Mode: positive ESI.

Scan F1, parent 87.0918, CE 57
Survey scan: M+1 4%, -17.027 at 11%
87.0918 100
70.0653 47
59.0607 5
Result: Ion C4H11N2+, likely [M+H]+ of C4H10N2; structure open. Retention time: 6.7 min.
Fragment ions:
- m/z 87.0918 precursor
- m/z 70.0653 C4H8N+ loss of NH3
- m/z 59.0607 C2H7N2+ loss of C2H4
Chance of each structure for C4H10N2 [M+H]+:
- Piperazine, C1CNCCN1, p=0.35
- pyrrolidin-3-amine, NC1CCNC1, p=0.20
- other, p=0.45

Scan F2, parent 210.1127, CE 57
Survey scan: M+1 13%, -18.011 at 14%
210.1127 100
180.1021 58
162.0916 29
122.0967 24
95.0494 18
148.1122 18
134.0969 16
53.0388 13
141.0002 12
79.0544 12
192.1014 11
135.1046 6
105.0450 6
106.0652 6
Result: Ion formula C11H16NO3+; adduct and structure open. Retention time: 6.7 min.
Fragment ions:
- m/z 210.1127 precursor
- m/z 192.1014 C11H14NO2+ loss of H2O
- m/z 180.1021 C10H14NO2+ loss of CH2O
- m/z 162.0916 C10H12NO+ loss of CH4O2
- m/z 148.1122 C10H14N+ loss of CH2O3
- m/z 135.1046 C9H13N+•
- m/z 134.0969 C9H12N+ loss of C2H4O3
- m/z 122.0967 C8H12N+ loss of C3H4O3
- m/z 106.0652 C7H8N+ loss of C4H8O3
- m/z 95.0494 C6H7O+ loss of C5H9NO2
- m/z 79.0544 C6H7+ loss of C5H9NO3
- m/z 53.0388 C4H5+ loss of C7H11NO3

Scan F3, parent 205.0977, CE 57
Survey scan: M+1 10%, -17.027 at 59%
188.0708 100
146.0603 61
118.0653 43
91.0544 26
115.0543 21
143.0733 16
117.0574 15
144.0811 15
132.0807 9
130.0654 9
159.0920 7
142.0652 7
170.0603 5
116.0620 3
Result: Level 2: Tryptophan | C11H12N2O2 | [M+H]+ | c1(CC(N)C(=O)O)c[nH]c2ccccc12. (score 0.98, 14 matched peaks). Retention time: 6.8 min.
Fragment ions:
- m/z 188.0708 C11H10NO2+ loss of NH3
- m/z 170.0603 C11H8NO+ loss of H2O + NH3
- m/z 159.0920 C10H11N2+ tryptophan immonium
- m/z 146.0603 C9H8NO+ loss of C2H5NO
- m/z 144.0811 C10H10N+ loss of CH3NO2
- m/z 143.0733 C10H9N+•
- m/z 142.0652 C10H8N+ loss of CH5NO2
- m/z 132.0807 C9H10N+ (*Cc1c[nH]c2ccccc12)
- m/z 130.0654 C9H8N+ indolylmethyl (quinolinium)
- m/z 118.0653 C8H8N+ (*c1c[nH]c2ccccc12)
- m/z 117.0574 C8H7N+•
- m/z 115.0543 C9H7+ loss of C2H6N2O2
- m/z 91.0544 C7H7+ loss of C4H6N2O2

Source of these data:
Source given for the study: Eggerthella lenta
Instrument: Thermo Q Exactive HF hybrid Orbitrap
This injection: sample: HR_c_TP3i_1; chromatography: HILIC; ACQUITY UPLC BEH Amide (150 x 2.1mm,1.7um); time: 44; arg group: HR; strain: c; material: Bacterial culture supernatant
Project: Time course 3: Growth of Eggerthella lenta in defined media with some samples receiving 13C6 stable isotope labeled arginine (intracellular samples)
